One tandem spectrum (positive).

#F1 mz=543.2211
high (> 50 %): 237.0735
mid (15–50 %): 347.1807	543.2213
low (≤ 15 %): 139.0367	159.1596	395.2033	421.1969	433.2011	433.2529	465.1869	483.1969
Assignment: Unassigned. Retention time: 7.3 min.

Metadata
Sample origin: Liatris spicata
MS platform: Orbitrap Fusion
Setting: botanical garden, adult live plants
Material: leaf
Title: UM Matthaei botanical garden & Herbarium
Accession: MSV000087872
